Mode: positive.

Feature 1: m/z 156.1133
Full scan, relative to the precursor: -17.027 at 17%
S above 25% of base peak: 110.0714 [C5H8N3+], 111.0917 [C6H11N2+]. M 5-25%: 83.0855 [C6H11+], 84.0810 [C5H10N+], 139.0755, 156.1139 [C7H14N3O+ precursor]. W below 5%: 55.0547, 69.0446, 69.0700, 86.0601, 93.0699, 95.0602, 110.0965, 112.0757, 113.1070, 128.1069, 139.0869.
What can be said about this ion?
Ion formula C7H14N3O+; adduct and structure open. tR 798 s. Energy setting: 30.

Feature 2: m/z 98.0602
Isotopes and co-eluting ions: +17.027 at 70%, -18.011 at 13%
S above 25% of base peak: 70.0652 [C4H8N+], 98.0602 [C5H8NO+ precursor]. M 5-25%: 55.0546 [C4H7+], 75.0004.
Best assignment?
Ion formula C5H8NO+; adduct and structure open. May be an in-source fragment. tR 798 s. Energy setting: 30.

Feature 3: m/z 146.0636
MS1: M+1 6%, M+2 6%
S above 25% of base peak: 55.0546 [C4H7+], 61.0109 [C2H5S+], 72.0809 [C4H10N+], 82.0652 [C5H8N+], 87.0264 [C4H7S+], 98.0600 [C5H8NO+], 101.0421 [C5H9S+], 146.0634 [C6H12NOS+ precursor]. M 5-25%: 53.0391 [C4H5+], 65.0057 [CH5OS+], 75.0262 [C3H7S+], 81.0333 [C5H5O+], 112.1121.
What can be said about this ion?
Ion formula C6H12NOS+; adduct and structure open. Likely class: Sulfoxides. tR 798 s. Energy setting: 30.

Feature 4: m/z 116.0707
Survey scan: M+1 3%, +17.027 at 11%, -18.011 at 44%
S above 25% of base peak: 70.0653 [C4H8N+]. M 5-25%: 116.0708 [C5H10NO2+ precursor]. W below 5%: 56.9227, 61.9988.
Which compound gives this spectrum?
Ion formula C5H10NO2+; adduct and structure open. Likely class: Carboxylic acids and derivatives. May be an in-source fragment. tR 798 s. Energy setting: 30.

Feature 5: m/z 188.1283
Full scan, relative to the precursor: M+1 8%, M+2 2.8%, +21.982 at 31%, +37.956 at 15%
S above 25% of base peak: 124.1124 [C8H14N+], 170.1177 [C9H16NO2+]. M 5-25%: 79.0542 [C6H7+], 83.0857 [C6H11+], 97.1016 [C7H13+], 107.0857 [C8H11+], 125.0963 [C8H13O+], 135.0806 [C9H11O+], 142.1229 [C8H16NO+], 152.1074 [C9H14NO+], 153.0911 [C9H13O2+]. W below 5%: 55.0547 [C4H7+], 58.0655, 65.0058, 67.0543 [C5H7+], 81.0703 [C6H9+], 82.0653 [C5H8N+], 171.1017 [C9H15O3+].
Annotation?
Level 3: related to the [M+H]+ ion of Azelaic acid, O=C(O)CCCCCCCC(=O)O, with +HN -O (-0.9840 Da). Likely C9H17NO3, observed as [M+H]+. The formula is firmer than the structure. tR 799 s. Energy setting: 30.

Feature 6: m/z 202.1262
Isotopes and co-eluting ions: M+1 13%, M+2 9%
S above 25% of base peak: 138.1278 [C9H16N+], 202.1262 [C10H20NOS+ precursor]. M 5-25%: 65.0058, 79.0541 [C6H7+], 82.0651 [C5H8N+], 93.0700 [C7H9+], 96.0809 [C6H10N+], 114.9563, 121.1015 [C9H13+], 178.9596. W below 5%: 81.0700 [C6H9+], 95.0854 [C7H11+], 97.1014, 110.0964, 132.9669.
What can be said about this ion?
Tentative: 9-methanesulfinylnonanenitrile (C10H19NOS, [M+H]+), CS(=O)CCCCCCCCC#N, or a close isomer. (Sulfoxides). tR 799 s. Energy setting: 30.

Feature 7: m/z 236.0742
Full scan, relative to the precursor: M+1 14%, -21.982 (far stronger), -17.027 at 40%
S above 25% of base peak: 141.0005 [C6H5O2S+], 219.0476 [C12H11O2S+]. M 5-25%: 136.0171, 163.9451.
Annotation?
Ion formula C12H14NO2S+; adduct and structure open. tR 799 s. Energy setting: 30.

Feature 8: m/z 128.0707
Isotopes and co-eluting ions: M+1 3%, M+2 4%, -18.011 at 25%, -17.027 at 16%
S above 25% of base peak: 82.0652 [C5H8N+], 128.0708 [C6H10NO2+ precursor]. M 5-25%: 100.0760 [C5H10NO+], 110.0606 [C6H8NO+].
Best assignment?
Ion formula C6H10NO2+; adduct and structure open. tR 799 s. Energy setting: 30.

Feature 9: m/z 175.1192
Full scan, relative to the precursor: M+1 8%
S above 25% of base peak: 60.0559, 70.0653 [C4H8N+], 116.0707 [C5H10NO2+ from *CCCC(N)C(=O)O], 175.1192 [C6H15N4O2+ precursor]. M 5-25%: 112.0870 [C5H10N3+], 130.0974 [C5H12N3O+], 158.0925 [C6H12N3O2+]. W below 5%: 60.9435, 67.9765, 72.0808 [C4H10N+], 79.0658, 84.0809, 98.0599, 112.0766, 114.1021 [C5H12N3+], 115.0866 [C5H11N2O+], 151.9392, 157.1084 [C6H13N4O+].
What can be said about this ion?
Neutral formula C6H14N4O2 ([M+H]+); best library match Arginine, SMILES NC(N)=NCCCC(N)C(=O)O. tR 799 s. Energy setting: 30.

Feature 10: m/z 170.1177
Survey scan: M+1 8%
S above 25% of base peak: 55.0546 [C4H7+], 79.0543 [C6H7+], 83.0857 [C6H11+], 97.1013 [C7H13+], 107.0856 [C8H11+], 124.1123 [C8H14N+], 125.0963 [C8H13O+], 135.0807 [C9H11O+], 142.1228 [C8H16NO+], 170.1175 [C9H16NO2+ precursor]. M 5-25%: 57.0702 [C4H9+], 67.0545 [C5H7+], 69.0337 [C4H5O+], 81.0699 [C6H9+], 86.0601 [C4H8NO+], 93.0700 [C7H9+], 100.1122 [C6H14N+], 153.0910 [C9H13O2+].
Which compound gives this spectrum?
Ion formula C9H16NO2+; adduct and structure open. tR 800 s. Energy setting: 30.

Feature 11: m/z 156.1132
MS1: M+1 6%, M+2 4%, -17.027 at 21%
S above 25% of base peak: 110.0714 [C5H8N3+], 111.0918 [C6H11N2+]. M 5-25%: 69.0699 [C5H9+], 83.0857 [C6H11+], 84.0810 [C5H10N+], 112.0755, 139.0755, 156.1139 [C7H14N3O+ precursor]. W below 5%: 53.9719, 70.0652, 86.0966, 95.0603, 95.0855, 110.0965, 121.0646, 128.1069.
Identity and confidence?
Likely formula C7H13N3O ([M+H]+, ion C7H14N3O+). Likely class: Carboxylic acids and derivatives. tR 801 s. Energy setting: 30.

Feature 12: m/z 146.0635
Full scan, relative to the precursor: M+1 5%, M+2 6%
S above 25% of base peak: 55.0546 [C4H7+], 61.0110 [C2H5S+], 72.0808 [C4H10N+], 82.0650 [C5H8N+], 87.0263 [C4H7S+], 98.0603 [C5H8NO+], 101.0422 [C5H9S+], 146.0633 [C6H12NOS+ precursor]. M 5-25%: 65.0057 [CH5OS+], 81.0335 [C5H5O+], 112.1127, 129.0367 [C6H9OS+].
Best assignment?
Ion formula C6H12NOS+; adduct and structure open. Likely class: Sulfoxides. tR 801 s. Energy setting: 30.

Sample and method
Organism or sample type: Arabidopsis thaliana
Acquired on: Thermo Q Exactive HF hybrid Orbitrap
Method: HILIC amide, positive mode
Material: plant tissue
Title: Arabidopsis Nit1 knockout metabolomics
